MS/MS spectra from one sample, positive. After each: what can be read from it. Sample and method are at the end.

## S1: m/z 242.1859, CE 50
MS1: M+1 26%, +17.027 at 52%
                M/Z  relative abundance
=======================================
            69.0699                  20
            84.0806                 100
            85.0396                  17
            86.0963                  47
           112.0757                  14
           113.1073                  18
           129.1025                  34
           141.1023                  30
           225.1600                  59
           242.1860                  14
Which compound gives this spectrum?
Ion C12H24N3O2+, likely [M+H]+ of C12H23N3O2; structure open. Estimated probability 0.75. Retention 645 s.
Chance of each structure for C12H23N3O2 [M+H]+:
3-(4-aminobutyl)-6-(2-methylpropyl)piperazine-2,5-dione, CC(C)CC1NC(=O)C(CCCCN)NC1=O (24%)
3-(4-aminobutyl)-6-[(2S)-butan-2-yl]piperazine-2,5-dione, CCC(C)C1NC(=O)C(CCCCN)NC1=O (in silico) (4%)
none of these (72%)

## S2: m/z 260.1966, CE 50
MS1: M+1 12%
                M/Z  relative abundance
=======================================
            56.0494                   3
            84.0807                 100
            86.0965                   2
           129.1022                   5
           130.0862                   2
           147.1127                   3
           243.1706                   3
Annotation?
Level 2: H-Lys-Leu-OH | C12H25N3O3 | [M+H]+ | CC(C)CC(NC(=O)C(N)CCCCN)C(=O)O Stereochemistry is not determined. Compound class: Carboxylic acids and derivatives. Retention 645 s.

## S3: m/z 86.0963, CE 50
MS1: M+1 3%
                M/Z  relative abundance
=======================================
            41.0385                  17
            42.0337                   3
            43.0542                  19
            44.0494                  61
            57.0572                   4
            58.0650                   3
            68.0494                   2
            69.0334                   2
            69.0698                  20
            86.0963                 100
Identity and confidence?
Composition C5H12N+; not identified further. Estimated probability 1.00. Retention 645 s.

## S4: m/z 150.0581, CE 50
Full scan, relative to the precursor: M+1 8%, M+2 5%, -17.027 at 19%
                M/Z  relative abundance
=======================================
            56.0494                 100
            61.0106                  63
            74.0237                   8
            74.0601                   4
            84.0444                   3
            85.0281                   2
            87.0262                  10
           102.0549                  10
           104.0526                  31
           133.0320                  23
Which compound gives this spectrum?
Methionine, C5H11NO2S, [M+H]+, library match (level 2). SMILES CSCCC(N)C(=O)O. Belongs to Organic acids and derivatives > Carboxylic acids and derivatives. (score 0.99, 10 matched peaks). Retention 645 s.

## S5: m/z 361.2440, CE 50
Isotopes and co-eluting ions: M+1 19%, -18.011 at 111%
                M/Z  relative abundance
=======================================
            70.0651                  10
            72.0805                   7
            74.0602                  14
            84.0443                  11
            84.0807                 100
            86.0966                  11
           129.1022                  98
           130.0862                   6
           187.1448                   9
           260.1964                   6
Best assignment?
Ion C16H33N4O5+, likely [M+H]+ of C16H32N4O5; structure open. Class: Polypeptides. Estimated probability 1.00. Retention 645 s.
Chance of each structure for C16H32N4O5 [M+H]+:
Thr-Lys-Leu, CC(C)CC(NC(=O)C(CCCCN)NC(=O)C(N)C(C)O)C(=O)O (27%)
Thr-Lys-Ile, CCC(C)C(NC(=O)C(CCCCN)NC(=O)C(N)C(C)O)C(=O)O (5%)
none of these (68%)

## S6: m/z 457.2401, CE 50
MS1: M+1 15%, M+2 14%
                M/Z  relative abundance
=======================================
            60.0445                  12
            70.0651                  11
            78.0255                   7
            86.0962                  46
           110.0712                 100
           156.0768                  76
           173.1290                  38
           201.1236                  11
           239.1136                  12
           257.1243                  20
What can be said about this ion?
Ion C19H33N6O7+, likely [M+H]+ of C19H32N6O7; structure open. Class: Polypeptides. Estimated probability 0.99. Retention 645 s.
Chance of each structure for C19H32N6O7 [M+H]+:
CC(C)CC(NC(=O)C(N)CO)C(=O)NC(C(=O)NC(Cc1cnc[nH]1)C(=O)O)C(C)O (in silico) (7%)
CCC(C)C(NC(=O)C(N)CO)C(=O)NC(C(=O)NC(Cc1cnc[nH]1)C(=O)O)C(C)O (in silico) (6%)
none of these (87%)

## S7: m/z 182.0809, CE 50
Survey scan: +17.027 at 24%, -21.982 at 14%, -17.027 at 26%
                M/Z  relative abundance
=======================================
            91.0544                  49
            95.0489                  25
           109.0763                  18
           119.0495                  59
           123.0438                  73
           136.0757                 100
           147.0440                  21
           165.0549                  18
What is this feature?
Neutral formula C9H11NO3 ([M+H]+); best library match Tyrosine, SMILES NC(Cc1ccc(O)cc1)C(=O)O. Class: Organic acids and derivatives / Carboxylic acids and derivatives. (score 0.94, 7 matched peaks). Retention 646 s.

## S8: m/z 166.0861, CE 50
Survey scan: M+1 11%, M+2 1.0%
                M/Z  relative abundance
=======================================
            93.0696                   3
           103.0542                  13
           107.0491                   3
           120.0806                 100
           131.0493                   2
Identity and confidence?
[M+H]+ of Phenylalanine (C9H11NO2); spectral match. NC(Cc1ccccc1)C(=O)O. (Organic acids and derivatives / Carboxylic acids and derivatives). Retention 646 s.

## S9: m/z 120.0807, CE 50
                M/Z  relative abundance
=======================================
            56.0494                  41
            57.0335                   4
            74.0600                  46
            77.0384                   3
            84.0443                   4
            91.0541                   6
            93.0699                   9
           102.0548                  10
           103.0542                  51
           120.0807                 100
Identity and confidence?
Composition C8H10N+; not identified further. Possibly formed in the source. Estimated probability 1.00. Retention 647 s.

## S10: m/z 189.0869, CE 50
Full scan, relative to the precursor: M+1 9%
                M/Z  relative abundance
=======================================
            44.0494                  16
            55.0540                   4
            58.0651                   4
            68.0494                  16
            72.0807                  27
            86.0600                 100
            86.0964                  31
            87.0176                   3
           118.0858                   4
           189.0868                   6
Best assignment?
Composition C7H13N2O4+; not identified further. Class: Carboxylic acids and derivatives. Estimated probability 1.00. Retention 647 s.

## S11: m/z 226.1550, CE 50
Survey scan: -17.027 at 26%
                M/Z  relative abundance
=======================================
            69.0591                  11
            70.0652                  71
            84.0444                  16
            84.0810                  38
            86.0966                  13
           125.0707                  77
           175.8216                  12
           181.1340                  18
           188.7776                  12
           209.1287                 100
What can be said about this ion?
Ion C11H20N3O2+, likely [M+H]+ of C11H19N3O2; structure open. Class: Carboxylic acids and derivatives. Estimated probability 0.79. Retention 647 s.
Chance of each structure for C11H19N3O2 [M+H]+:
NCCCCC1NC(=O)C2CCCN2C1=O (30%)
none of these (70%)

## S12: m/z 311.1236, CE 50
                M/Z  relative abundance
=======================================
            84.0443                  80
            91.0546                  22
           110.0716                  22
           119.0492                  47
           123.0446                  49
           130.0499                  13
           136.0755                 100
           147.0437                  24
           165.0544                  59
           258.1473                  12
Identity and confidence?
Tentative: Glutamyltyrosine (C14H18N2O6, [M+H]+), NC(CCC(=O)NC(Cc1ccc(O)cc1)C(=O)O)C(=O)O, or a close isomer. The spectrum does not separate it from alpha-Glutamyl-Tyrosine (NC(CCC(=O)O)C(=O)NC(Cc1ccc(O)cc1)C(=O)O). Compound class: Organic acids and derivatives > Carboxylic acids and derivatives. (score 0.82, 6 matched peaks). Retention 647 s.

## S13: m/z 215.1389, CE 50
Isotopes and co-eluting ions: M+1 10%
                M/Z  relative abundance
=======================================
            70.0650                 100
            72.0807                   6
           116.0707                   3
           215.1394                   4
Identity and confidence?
Composition C10H19N2O3+; not identified further. Class: Carboxylic acids and derivatives. Possibly formed in the source. Estimated probability 1.00. Retention 648 s.

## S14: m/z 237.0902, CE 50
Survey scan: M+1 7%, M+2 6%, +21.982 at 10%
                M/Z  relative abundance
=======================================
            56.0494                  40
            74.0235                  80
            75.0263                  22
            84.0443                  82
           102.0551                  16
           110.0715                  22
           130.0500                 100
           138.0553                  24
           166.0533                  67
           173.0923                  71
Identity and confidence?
Ion C8H17N2O4S+, likely [M+H]+ of C8H16N2O4S; structure open. Class: Carboxylic acids and derivatives. Estimated probability 1.00. Retention 648 s.
Chance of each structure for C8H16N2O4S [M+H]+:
2-(2-aminopropanoylamino)-4-methylsulfinylbutanoic acid, CC(N)C(=O)NC(CCS(C)=O)C(=O)O (28%)
none of these (72%)

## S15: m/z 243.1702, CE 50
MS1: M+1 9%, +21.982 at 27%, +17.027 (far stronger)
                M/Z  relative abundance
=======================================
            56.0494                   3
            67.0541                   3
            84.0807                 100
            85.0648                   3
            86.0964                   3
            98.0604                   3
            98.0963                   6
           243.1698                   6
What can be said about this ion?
Composition C12H23N2O3+; not identified further. Class: Carboxylic acids and derivatives. Estimated probability 0.99. Retention 648 s.

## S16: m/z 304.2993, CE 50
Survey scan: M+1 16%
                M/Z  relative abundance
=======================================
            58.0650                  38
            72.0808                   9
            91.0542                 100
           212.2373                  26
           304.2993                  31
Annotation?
Benzododecinium, CCCCCCCCCCCC[N+](C)(C)Cc1ccccc1 or a close isomer (C21H38N, [M]+). Class: Benzene and substituted derivatives. Estimated probability 0.97. Retention 648 s.
Chance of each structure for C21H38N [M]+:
Benzododecinium, CCCCCCCCCCCC[N+](C)(C)Cc1ccccc1 (97%)
none of these (3%)

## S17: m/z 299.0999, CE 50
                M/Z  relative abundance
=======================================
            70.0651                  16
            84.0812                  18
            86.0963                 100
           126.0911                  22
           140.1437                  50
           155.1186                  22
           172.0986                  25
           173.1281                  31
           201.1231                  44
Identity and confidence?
Ion C9H20N2O7P+, likely [M+H]+ of C9H19N2O7P; structure open. Class: Carboxylic acids and derivatives. Estimated probability 0.95. Retention 648 s.
Chance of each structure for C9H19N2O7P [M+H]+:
CCC(C)C(NC(=O)C(N)COP(=O)(O)O)C(=O)O (in silico) (8%)
CC(C)CC(NC(=O)C(N)COP(=O)(O)O)C(=O)O (in silico) (4%)
none of these (88%)

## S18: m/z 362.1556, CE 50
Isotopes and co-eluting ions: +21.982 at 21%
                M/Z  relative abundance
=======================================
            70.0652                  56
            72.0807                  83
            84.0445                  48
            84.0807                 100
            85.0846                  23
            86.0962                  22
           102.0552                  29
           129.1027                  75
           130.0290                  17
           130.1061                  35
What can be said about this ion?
Ion C14H24N3O8+, likely [M+H]+ of C14H23N3O8; structure open. Estimated probability 0.96. Retention 648 s.

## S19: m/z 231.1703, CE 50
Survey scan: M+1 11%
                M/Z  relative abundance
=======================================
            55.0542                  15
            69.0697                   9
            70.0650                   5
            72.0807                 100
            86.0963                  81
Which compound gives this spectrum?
[M+H]+ of ValylIsoleucine (C11H22N2O3); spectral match. CC(CC)C(NC(=O)C(N)C(C)C)C(=O)O Isomers are not excluded. (Carboxylic acids and derivatives). Retention 649 s.

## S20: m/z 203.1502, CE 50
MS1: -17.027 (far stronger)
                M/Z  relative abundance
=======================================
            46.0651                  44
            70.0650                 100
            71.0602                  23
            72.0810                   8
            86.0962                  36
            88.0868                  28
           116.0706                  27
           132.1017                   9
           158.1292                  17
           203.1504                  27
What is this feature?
Ion C8H19N4O2+, likely [M+H]+ of C8H18N4O2; structure open. Class: Carboxylic acids and derivatives. Estimated probability 0.99. Retention 649 s.

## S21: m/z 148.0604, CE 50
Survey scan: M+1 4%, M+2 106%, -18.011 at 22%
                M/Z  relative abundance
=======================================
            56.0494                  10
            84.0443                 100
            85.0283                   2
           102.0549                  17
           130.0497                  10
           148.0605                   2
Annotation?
[M+H]+, C5H9NO4, NC(CCC(=O)O)C(=O)O, glutamic acid [level 2]. Compound class: Organic acids and derivatives / Carboxylic acids and derivatives. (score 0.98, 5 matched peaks). Retention 649 s.

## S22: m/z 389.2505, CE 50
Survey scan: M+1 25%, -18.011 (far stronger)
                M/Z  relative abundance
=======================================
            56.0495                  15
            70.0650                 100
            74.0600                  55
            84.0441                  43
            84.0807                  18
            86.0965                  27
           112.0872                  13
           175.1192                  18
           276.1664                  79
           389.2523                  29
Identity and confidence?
Ion C16H33N6O5+, likely [M+H]+ of C16H32N6O5; structure open. Class: Polypeptides. Estimated probability 0.97. Retention 649 s.

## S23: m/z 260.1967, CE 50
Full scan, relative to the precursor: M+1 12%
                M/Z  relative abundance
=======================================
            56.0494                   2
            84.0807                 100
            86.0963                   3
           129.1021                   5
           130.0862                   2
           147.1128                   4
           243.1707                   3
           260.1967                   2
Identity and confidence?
[M+H]+, C12H25N3O3, CC(C)CC(NC(=O)C(N)CCCCN)C(=O)O, H-Lys-Leu-OH [level 2] Isomers are not excluded. Compound class: Organic acids and derivatives > Carboxylic acids and derivatives. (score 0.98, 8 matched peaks). Retention 650 s.

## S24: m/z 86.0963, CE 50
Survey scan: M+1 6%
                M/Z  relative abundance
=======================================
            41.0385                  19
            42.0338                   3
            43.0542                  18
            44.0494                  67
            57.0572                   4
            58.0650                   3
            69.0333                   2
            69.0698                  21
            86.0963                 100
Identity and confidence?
Composition C5H12N+; not identified further. Estimated probability 1.00. Retention 650 s.

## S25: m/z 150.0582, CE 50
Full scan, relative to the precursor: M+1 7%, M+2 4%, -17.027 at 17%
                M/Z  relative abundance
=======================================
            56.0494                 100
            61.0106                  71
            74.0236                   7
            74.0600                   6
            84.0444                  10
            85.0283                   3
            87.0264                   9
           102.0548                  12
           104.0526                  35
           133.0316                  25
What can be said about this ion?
Putatively Methionine (C5H11NO2S, [M+H]+): CSCCC(N)C(=O)O. Belongs to Organic acids and derivatives / Carboxylic acids and derivatives. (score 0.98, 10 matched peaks). Retention 650 s.

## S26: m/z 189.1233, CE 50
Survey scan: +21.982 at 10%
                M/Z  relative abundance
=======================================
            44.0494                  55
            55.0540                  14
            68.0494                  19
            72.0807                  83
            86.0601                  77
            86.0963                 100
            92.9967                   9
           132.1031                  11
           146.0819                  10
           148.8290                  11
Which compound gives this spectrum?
Composition C8H17N2O3+; not identified further. Class: Carboxylic acids and derivatives. Possibly formed in the source. Estimated probability 1.00. Retention 650 s.

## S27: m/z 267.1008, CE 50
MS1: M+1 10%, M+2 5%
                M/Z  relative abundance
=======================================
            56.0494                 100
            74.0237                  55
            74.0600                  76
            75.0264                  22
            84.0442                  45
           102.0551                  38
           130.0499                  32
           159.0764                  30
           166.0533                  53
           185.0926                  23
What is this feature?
Ion C9H19N2O5S+, likely [M+H]+ of C9H18N2O5S; structure open. Class: Carboxylic acids and derivatives. Estimated probability 1.00. Retention 650 s.
Chance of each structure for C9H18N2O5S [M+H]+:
CC(O)C(N)C(=O)NC(CCS(C)=O)C(=O)O (31%)
none of these (69%)

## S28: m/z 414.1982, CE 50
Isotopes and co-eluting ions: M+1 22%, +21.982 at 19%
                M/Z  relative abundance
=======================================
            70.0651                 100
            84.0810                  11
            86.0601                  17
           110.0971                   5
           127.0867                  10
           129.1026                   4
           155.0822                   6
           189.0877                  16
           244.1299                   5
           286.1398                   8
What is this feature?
Ion C17H28N5O7+, likely [M+H]+ of C17H27N5O7; structure open. Estimated probability 0.93. Retention 650 s.

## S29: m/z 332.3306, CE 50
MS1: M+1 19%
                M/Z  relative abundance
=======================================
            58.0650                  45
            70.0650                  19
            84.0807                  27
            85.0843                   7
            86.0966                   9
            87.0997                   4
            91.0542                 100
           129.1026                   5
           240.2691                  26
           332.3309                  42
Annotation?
Benzyl-dimethyl-tetradecylammonium, CCCCCCCCCCCCCC[N+](C)(C)Cc1ccccc1 or a close isomer (C23H42N, [M]+). Class: Benzene and substituted derivatives. Estimated probability 0.96. Retention 650 s.
Chance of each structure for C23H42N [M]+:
Benzyl-dimethyl-tetradecylammonium, CCCCCCCCCCCCCC[N+](C)(C)Cc1ccccc1 (96%)
none of these (4%)

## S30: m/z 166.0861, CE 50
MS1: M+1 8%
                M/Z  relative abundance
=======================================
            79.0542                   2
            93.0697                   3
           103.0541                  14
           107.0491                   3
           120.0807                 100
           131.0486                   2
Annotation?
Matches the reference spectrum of Phenylalanine. Formula C9H11NO2, ion [M+H]+, structure NC(Cc1ccccc1)C(=O)O. Belongs to Carboxylic acids and derivatives. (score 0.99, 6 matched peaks). Retention 651 s.

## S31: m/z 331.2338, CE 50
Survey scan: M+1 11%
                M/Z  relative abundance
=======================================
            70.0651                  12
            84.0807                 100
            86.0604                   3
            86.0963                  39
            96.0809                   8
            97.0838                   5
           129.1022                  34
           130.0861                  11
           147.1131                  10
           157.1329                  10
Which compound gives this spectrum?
Ion C15H31N4O4+, likely [M+H]+ of C15H30N4O4; structure open. Class: Polypeptides. Estimated probability 0.99. Retention 651 s.

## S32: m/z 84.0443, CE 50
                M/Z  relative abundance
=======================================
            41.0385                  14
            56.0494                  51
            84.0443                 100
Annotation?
Composition C4H6NO+; not identified further. Possibly formed in the source. Estimated probability 1.00. Retention 651 s.

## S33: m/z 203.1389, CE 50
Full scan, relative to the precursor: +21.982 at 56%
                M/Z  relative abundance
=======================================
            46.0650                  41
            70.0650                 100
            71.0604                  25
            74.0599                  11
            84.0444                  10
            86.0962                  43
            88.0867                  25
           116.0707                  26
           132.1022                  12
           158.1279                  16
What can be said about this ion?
Composition C9H19N2O3+; not identified further. Class: Carboxylic acids and derivatives. Estimated probability 1.00. Retention 651 s.

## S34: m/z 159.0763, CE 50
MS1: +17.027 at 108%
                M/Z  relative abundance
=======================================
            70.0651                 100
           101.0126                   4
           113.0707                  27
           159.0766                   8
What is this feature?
Ion C6H11N2O3+, likely [M+H]+ of C6H10N2O3; structure open. Class: Carboxylic acids and derivatives. Estimated probability 0.92. Retention 651 s.

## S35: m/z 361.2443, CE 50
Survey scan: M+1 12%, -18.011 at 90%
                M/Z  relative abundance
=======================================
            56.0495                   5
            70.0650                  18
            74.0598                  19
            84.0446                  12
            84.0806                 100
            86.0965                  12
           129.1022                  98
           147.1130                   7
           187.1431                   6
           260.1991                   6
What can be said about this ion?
Ion C16H33N4O5+, likely [M+H]+ of C16H32N4O5; structure open. Class: Polypeptides. Estimated probability 0.99. Retention 651 s.
Chance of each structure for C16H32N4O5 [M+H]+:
Thr-Lys-Leu, CC(C)CC(NC(=O)C(CCCCN)NC(=O)C(N)C(C)O)C(=O)O (27%)
Thr-Lys-Ile, CCC(C)C(NC(=O)C(CCCCN)NC(=O)C(N)C(C)O)C(=O)O (5%)
none of these (68%)

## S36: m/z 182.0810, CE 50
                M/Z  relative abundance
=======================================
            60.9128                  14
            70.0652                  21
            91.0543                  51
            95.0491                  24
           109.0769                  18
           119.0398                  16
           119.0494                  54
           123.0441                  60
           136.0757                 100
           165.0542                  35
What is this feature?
Putatively Tyrosine (C9H11NO3, [M+H]+): NC(Cc1ccc(O)cc1)C(=O)O. Compound class: Carboxylic acids and derivatives. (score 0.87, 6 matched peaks). Retention 651 s.

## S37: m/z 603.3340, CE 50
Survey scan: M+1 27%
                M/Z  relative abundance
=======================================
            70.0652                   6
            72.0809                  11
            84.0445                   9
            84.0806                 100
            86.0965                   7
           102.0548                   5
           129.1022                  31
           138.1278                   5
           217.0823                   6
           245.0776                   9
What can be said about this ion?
Composition C26H47N6O10+; not identified further. Estimated probability 0.99. Retention 652 s.

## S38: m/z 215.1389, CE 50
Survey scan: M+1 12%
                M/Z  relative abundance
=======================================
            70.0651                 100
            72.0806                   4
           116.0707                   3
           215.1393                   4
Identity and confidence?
Composition C10H19N2O3+; not identified further. Class: Carboxylic acids and derivatives. Possibly formed in the source. Estimated probability 1.00. Retention 652 s.

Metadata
Mass spectrometer: Thermo Orbitrap Exploris 240
This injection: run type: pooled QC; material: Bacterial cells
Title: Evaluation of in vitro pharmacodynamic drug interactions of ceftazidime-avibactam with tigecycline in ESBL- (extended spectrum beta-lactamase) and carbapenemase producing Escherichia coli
